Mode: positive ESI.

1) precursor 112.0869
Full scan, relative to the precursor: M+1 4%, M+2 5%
112.0869 31 = C5H10N3+ (precursor) | 95.0604 100 = C5H7N2+ (NH3 lost) | 83.0605 7 = C4H7N2+ (CH3N lost) | 68.0496 7 = C4H6N+ (CH4N2 lost)
Result: Histamine, NCCc1c[nH]cn1; C5H9N3, [M+H]+. No standard was run. Class: Organonitrogen compounds. RT 1.4 min. Energy setting: 25.
Structure candidates for C5H9N3 [M+H]+, most likely first: Histamine, NCCc1c[nH]cn1 0.97; something else 0.03

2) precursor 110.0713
110.0712 100 = C5H8N3+ (precursor) | 105.0032 31 | 100.0242 19 | 93.0447 35 = C5H5N2+ (NH3 lost) | 90.9477 5 | 87.0040 19 | 86.9927 11 | 84.0809 2 | 83.0604 52 = C4H7N2+ (HCN lost) | 82.0526 4 | 81.0449 3 = C4H5N2+ (CH3N lost) | 77.9989 5 | 72.9371 3 | 67.0544 3 | 56.9648 4 | 56.0495 11 = C3H6N+ (C2H2N2 lost)
Result: The ion is C5H8N3+. Possibly formed in the source. RT 1.4 min. Energy setting: 25.

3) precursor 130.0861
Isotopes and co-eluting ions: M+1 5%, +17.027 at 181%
130.0862 44 = C6H12NO2+ (precursor) | 125.0113 8 | 120.0323 10 | 107.0008 23 | 106.0040 9 | 102.0218 12 | 101.0250 5 | 88.9902 5 | 84.0807 100 = C5H10N+ (CH2O2 lost)
Result: Ion C6H12NO2+, likely [M+H]+ of C6H11NO2; structure open. RT 1.4 min. Energy setting: 25.
Structure candidates for C6H11NO2 [M+H]+, most likely first: Pipecolic acid, O=C(O)C1CCCCN1 0.12; cycloleucine, NC1(C(=O)O)CCCC1 0.05; 2-iminohexanoic acid, CCCCC(=N)C(=O)O 0.03; something else 0.80

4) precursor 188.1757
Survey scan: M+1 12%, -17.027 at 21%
188.1757 80 = C9H22N3O+ (precursor) | 171.1492 53 = C9H19N2O+ (NH3 lost) | 130.0863 5 | 117.1023 14 = C5H13N2O+ (piece *NCCCNC(C)=O) | 114.0914 16 = C6H12NO+ (C3H10N2 lost) | 112.1123 5 = C7H14N+ (C2H8N2O lost) | 100.0758 100 = C5H10NO+ (piece *CCCNC(C)=O) | 84.0809 9 = C5H10N+ | 72.0809 92 = C4H10N+ (piece *CCCCN) | 58.0653 6 = C3H8N+
Result: Neutral formula C9H21N3O ([M+H]+); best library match N1-Acetylspermidine, SMILES C(CN)CCNCCCNC(C)=O. RT 1.5 min. Energy setting: 25.

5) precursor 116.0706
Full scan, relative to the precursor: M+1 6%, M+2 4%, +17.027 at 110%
116.0705 35 = C5H10NO2+ (precursor) | 88.0756 4 = C4H10NO+ (CO lost) | 72.0279 6 | 70.0651 100 = C4H8N+ pyrrolinium (proline/pyrrolidine immonium) | 56.9648 50
Result: Proline, O=C(O)C1CCCN1; C5H9NO2, [M+H]+. No standard was run. Class: Carboxylic acids and derivatives. RT 1.5 min. Energy setting: 25.
Structure candidates for C5H9NO2 [M+H]+, most likely first: Proline, O=C(O)C1CCCN1 0.92; something else 0.08

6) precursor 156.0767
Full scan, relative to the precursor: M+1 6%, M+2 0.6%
156.0766 21 = C6H10N3O2+ (precursor) | 110.0711 100 = C5H8N3+ histidine immonium | 95.0603 6 = C5H7N2+ (CH3NO2 lost) | 93.0447 5 = C5H5N2+ (CH5NO2 lost) | 83.0603 7 = C4H7N2+ (piece *Cc1cnc[nH]1)
Result: Putatively histidine (C6H9N3O2, [M+H]+): NC(Cc1cnc[nH]1)C(=O)O. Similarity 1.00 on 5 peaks. RT 1.5 min. Energy setting: 25.

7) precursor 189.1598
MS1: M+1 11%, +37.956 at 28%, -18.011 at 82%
189.1597 65 = C9H21N2O2+ (precursor) | 172.1524 9 | 171.1491 59 = C9H19N2O+ (H2O lost) | 169.0344 23 | 167.0555 28 | 149.0232 5 | 130.0862 58 = C6H12NO2+ (C3H9N lost) | 122.9229 6 | 117.1019 7 = C5H13N2O+ (C4H8O lost) | 114.0912 16 = C6H12NO+ (C3H9NO lost) | 101.0792 9 | 100.0756 100 = C5H10NO+ (C4H11NO lost) | 100.0244 6 | 84.9599 12 | 84.0807 96 = C5H10N+ | 78.1054 5 | 73.0841 7 | 72.0808 89 = C4H10N+ | 60.0810 13 = C3H10N+ | 58.0652 7 = C3H8N+
Result: The ion is C9H21N2O2+. RT 1.5 min. Energy setting: 25.

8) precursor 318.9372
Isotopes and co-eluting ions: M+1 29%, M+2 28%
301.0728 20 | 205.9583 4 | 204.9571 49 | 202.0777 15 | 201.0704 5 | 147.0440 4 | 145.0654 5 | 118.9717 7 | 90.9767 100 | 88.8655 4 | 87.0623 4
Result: Not annotated. RT 1.5 min. Energy setting: 25.

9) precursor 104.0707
104.0706 11 = C4H10NO2+ (precursor) | 87.0441 100 = C4H7O2+ (NH3 lost) | 86.0602 25 = C4H8NO+ (H2O lost) | 69.0336 30 = C4H5O+ (H2O + NH3 lost) | 60.0809 78 = C3H10N+ (CO2 lost) | 58.0653 10
Result: gamma-Aminobutyric acid, C4H9NO2, [M+H]+, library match (level 2). SMILES NCCCC(=O)O. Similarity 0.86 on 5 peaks. RT 1.6 min. Energy setting: 25.

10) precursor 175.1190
175.1188 71 = C6H15N4O2+ (precursor) | 158.1176 9 | 158.0924 12 = C6H12N3O2+ (NH3 lost) | 158.0811 18 | 158.0027 4 | 157.0972 10 | 146.0810 16 | 139.0863 5 | 130.0975 13 = C5H12N3O+ (CH3NO lost) | 130.0862 9 | 130.0169 10 | 129.0204 9 | 128.0192 28 | 125.0024 10 | 116.0705 50 = C5H10NO2+ (CH5N3 lost) | 115.0865 64 = C5H11N2O+ (CH4N2O lost) | 112.1124 7 | 112.0870 5 = C5H10N3+ (CH5NO2 lost) | 112.0756 6 | 105.0033 8 | 100.0242 10 | 86.0964 44 = C5H12N+ (CH3N3O2 lost) | 84.0808 24 = C5H10N+ (CH5N3O2 lost) | 74.0238 5 = C2H4NO2+ | 72.0809 5 = C4H10N+ | 71.0493 5 = C4H7O+ | 70.0652 100 = C4H8N+ | 60.0556 23
Result: Ion C6H15N4O2+, likely [M+H]+ of C6H14N4O2; structure open. RT 1.6 min. Energy setting: 25.
Structure candidates for C6H14N4O2 [M+H]+, most likely first: Arginine, NC(N)=NCCCC(N)C(=O)O 0.34; something else 0.66

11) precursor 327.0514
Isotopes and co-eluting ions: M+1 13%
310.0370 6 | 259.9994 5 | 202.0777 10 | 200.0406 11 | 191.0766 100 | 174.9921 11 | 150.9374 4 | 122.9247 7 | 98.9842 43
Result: Unassigned. RT 1.6 min. Energy setting: 25.

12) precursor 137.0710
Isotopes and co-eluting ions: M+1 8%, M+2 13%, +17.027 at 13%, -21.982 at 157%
137.0709 100 = C7H9N2O+ (precursor) | 118.9423 4 | 116.0706 4 | 112.0868 4 | 110.0600 8 = C6H8NO+ (HCN lost) | 108.9583 4 | 95.0606 2 = C5H7N2+ (C2H2O lost) | 94.0652 15 = C6H8N+ (HNCO lost) | 91.0542 7 | 90.9477 12 | 81.0700 3 = C6H9+ (CN2O lost) | 79.9759 2 | 72.9372 4 | 71.0686 2 | 70.0652 42 = C4H8N+ (C3HNO lost) | 56.9424 3 | 55.0542 2 = C4H7+ (C3H2N2O lost) | 51.0230 2 = C4H3+ (C3H6N2O lost)
Result: The ion is C7H9N2O+. RT 1.6 min. Energy setting: 25.

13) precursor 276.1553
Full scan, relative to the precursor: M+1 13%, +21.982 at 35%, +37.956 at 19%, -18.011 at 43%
276.1560 22 = C11H22N3O5+ (precursor) | 258.1771 7 | 258.1451 79 = C11H20N3O4+ (H2O lost) | 240.1342 68 = C11H18N3O3+ (2 H2O lost) | 235.1687 21 | 202.9448 7 | 202.0777 21 | 197.0924 11 = C9H13N2O3+ (C2H9NO2 lost) | 196.1078 11 = C9H14N3O2+ (C2H8O3 lost) | 195.1132 8 = C10H15N2O2+ (CH7NO3 lost) | 178.0585 12 | 169.0971 40 = C8H13N2O2+ | 155.0812 11 = C7H11N2O2+ | 152.0702 11 = C8H10NO2+ | 151.0865 26 = C8H11N2O+ | 147.1125 46 = C6H15N2O2+ | 130.0862 55 = C6H12NO2+ | 130.0498 14 = C5H8NO3+ | 129.1021 22 = C6H13N2O+ | 127.0864 11 = C6H11N2O+ | 125.0709 100 = C6H9N2O+ | 120.1355 7 | 120.0033 8 | 110.0600 23 = C6H8NO+ | 89.0709 11 = C3H9N2O+ | 84.0807 38 = C5H10N+ | 84.0444 17 = C4H6NO+ | 82.0652 9 = C5H8N+
Result: Ion C11H22N3O5+, likely [M+H]+ of C11H21N3O5; structure open. RT 1.6 min. Energy setting: 25.
Structure candidates for C11H21N3O5 [M+H]+, most likely first: gamma-Glutamyllysine, NCCCCC(NC(=O)CCC(N)C(=O)O)C(=O)O 0.10; 2-Acetamido-4-(D-alanylamino)-2,4,6-trideoxy-mannopyranose, CC(=O)NC1C(O)OC(C)C(NC(=O)C(C)N)C1O 0.05; NC(CCCCNC(=O)CCC(N)C(=O)O)C(=O)O 0.05; H-Glu-Lys-OH, NCCCCC(NC(=O)C(N)CCC(=O)O)C(=O)O 0.04; something else 0.76

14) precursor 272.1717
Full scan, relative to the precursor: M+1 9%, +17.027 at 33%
272.1716 100 = C11H22N5O3+ (precursor) | 255.1451 10 = C11H19N4O3+ (NH3 lost) | 254.1615 5 = C11H20N5O2+ (H2O lost) | 226.1180 3 = C10H16N3O3+ (CH6N2 lost) | 213.1233 10 = C10H17N2O3+ (CH5N3 lost) | 205.0560 11 | 204.0168 2 | 202.0777 7 | 195.1127 3 = C10H15N2O2+ (CH7N3O lost) | 175.1189 20 = C6H15N4O2+ (C5H7NO lost) | 158.0924 4 = C6H12N3O2+ | 157.1083 5 = C6H13N4O+ | 140.0817 2 = C6H10N3O+ | 135.9772 3 | 116.0707 13 = C5H10NO2+ | 112.0869 6 = C5H10N3+ | 110.0713 3 = C5H8N3+ | 70.0653 23 = C4H8N+ | 69.8981 2 | 68.9196 2 | 60.0558 4
Result: Tentative: Prolylarginine (C11H21N5O3, [M+H]+), N=C(N)NCCCC(NC(=O)C1CCCN1)C(=O)O, or a close isomer. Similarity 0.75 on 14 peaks. RT 1.7 min. Energy setting: 25.

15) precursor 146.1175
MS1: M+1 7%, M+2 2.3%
146.1174 100 = C7H16NO2+ (precursor) | 130.0863 3 = C6H12NO2+ (CH4 lost) | 128.0193 6 | 105.0033 4 | 87.0441 71 = C4H7O2+ (C3H9N lost) | 84.0809 10 = C5H10N+ (C2H6O2 lost) | 60.0809 24 = C3H10N+ (C4H6O2 lost)
Result: The ion is C7H16NO2+. RT 1.7 min. Energy setting: 25.

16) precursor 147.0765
130.0863 29 | 130.0499 30 = C5H8NO3+ (NH3 lost) | 102.0550 21 = C4H8NO2+ (CH3NO lost) | 87.0441 35 | 84.0808 79 | 84.0445 100 = C4H6NO+ (CH5NO2 lost) | 60.0809 11 | 56.0496 6 = C3H6N+ (C2H5NO3 lost)
Result: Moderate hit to Glutamine, C(N)(=O)CCC(N)C(=O)O; C5H10N2O3 as [M+H]+. The formula is firmer than the structure. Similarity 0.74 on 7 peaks. RT 1.7 min. Energy setting: 25.

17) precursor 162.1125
162.1125 100 = C7H16NO3+ (precursor) | 144.1018 4 = C7H14NO2+ (H2O lost) | 127.0184 12 | 116.0709 3 = C5H10NO2+ (C2H6O lost) | 115.0866 15 | 103.0390 30 = C4H7O3+ (C3H9N lost) | 102.9704 6 | 102.0914 11 = C5H12NO+ (C2H4O2 lost) | 91.0585 6 | 90.0551 82 = C3H8NO2+ (C4H8O lost) | 85.0285 11 = C4H5O2+ (C3H11NO lost) | 84.9598 13 | 84.0808 4 = C5H10N+ (C2H6O3 lost) | 72.0445 5 = C3H6NO+ (C4H10O2 lost) | 60.0809 14 = C3H10N+
Result: The ion is C7H16NO3+. RT 1.7 min. Energy setting: 25.

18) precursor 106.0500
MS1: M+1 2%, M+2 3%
106.0498 10 = C3H8NO3+ (precursor) | 88.0475 6 | 88.0393 18 = C3H6NO2+ (H2O lost) | 60.0444 100 = C2H6NO+ (CH2O2 lost)
Result: The ion is C3H8NO3+. RT 1.7 min. Energy setting: 25.

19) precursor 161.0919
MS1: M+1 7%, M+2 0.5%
161.0920 67 = C6H13N2O3+ (precursor) | 144.1018 4 | 127.0183 12 | 116.0705 4 = C5H10NO2+ (CH3NO lost) | 115.0866 18 = C5H11N2O+ (CH2O2 lost) | 103.0390 27 = C4H7O3+ (C2H6N2 lost) | 102.9703 5 | 102.0914 10 = C5H12NO+ (CHNO2 lost) | 91.0584 6 | 90.0550 100 = C3H8NO2+ (C3H5NO lost) | 85.0285 12 = C4H5O2+ (C2H8N2O lost) | 84.9598 13 | 84.0808 5 = C5H10N+ (CH3NO3 lost) | 74.0601 4 = C3H8NO+ (C3H5NO2 lost) | 72.0445 5 = C3H6NO+ (C3H7NO2 lost) | 60.0809 13 = C3H10N+
Result: Ion C6H13N2O3+, likely [M+H]+ of C6H12N2O3; structure open. Class: Carboxylic acids and derivatives. RT 1.7 min. Energy setting: 25.
Structure candidates for C6H12N2O3 [M+H]+, most likely first: alanyl-L-alanine, CC(N)C(=O)NC(C)C(=O)O 0.21; beta-Ala-Ala, CC(NC(=O)CCN)C(=O)O 0.14; something else 0.65

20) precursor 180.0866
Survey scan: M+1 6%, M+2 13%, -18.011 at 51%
180.0866 37 = C6H14NO5+ (precursor) | 162.0761 20 = C6H12NO4+ (H2O lost) | 152.0705 68 | 144.0653 11 = C6H10NO3+ (2 H2O lost) | 138.0857 6 | 137.0821 56 | 134.0811 19 = C5H12NO3+ (CH2O2 lost) | 134.0600 42 | 126.0549 5 = C6H8NO2+ (3 H2O lost) | 117.0545 26 = C5H9O3+ (CH5NO2 lost) | 116.0707 9 = C5H10NO2+ (CH2O2 + H2O lost) | 110.0713 6 | 108.0444 100 = C6H6NO+ (H8O4 lost) | 106.0650 22 | 99.0440 24 = C5H7O2+ (CH7NO3 lost) | 98.0600 26 = C5H8NO+ (CH6O4 lost) | 95.0603 17 | 94.0652 5 | 84.0443 12 = C4H6NO+ (C2H8O4 lost) | 80.0495 14 = C5H6N+ | 79.0542 8 | 74.0238 5 = C2H4NO2+ | 73.0283 5 = C3H5O2+ | 72.0444 9 = C3H6NO+ | 70.0651 11 = C4H8N+ | 69.0335 5 = C4H5O+ | 68.0496 14 = C4H6N+ | 60.0444 6 = C2H6NO+
Result: Ion C6H14NO5+, likely [M+H]+ of C6H13NO5; structure open. RT 1.7 min. Energy setting: 25.
Structure candidates for C6H13NO5 [M+H]+, most likely first: 5-[(1S)-1,2-dihydroxyethyl]pyrrolidine-2,3,4-triol, OCC(O)C1NC(O)C(O)C1O 0.04; Glucosamine, NC1C(O)OC(CO)C(O)C1O 0.04; Nojirimycin, OCC1NC(O)C(O)C(O)C1O 0.04; 2-amino-3,4,5,6-tetrahydroxyhexanal, NC(C=O)C(O)C(O)C(O)CO 0.03; something else 0.85

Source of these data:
Organism or sample type: Homo sapiens
Instrument: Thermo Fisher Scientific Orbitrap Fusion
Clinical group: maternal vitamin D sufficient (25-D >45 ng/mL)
Material: infant stool
Extract: methanol
Sample: sample source: Infant Stool MS Ionization; chromatography: Reversed phase; Phenomenex Luna C18 (100 mm x 1 mm, 3-micron, 100 angstrom Pore)
Project: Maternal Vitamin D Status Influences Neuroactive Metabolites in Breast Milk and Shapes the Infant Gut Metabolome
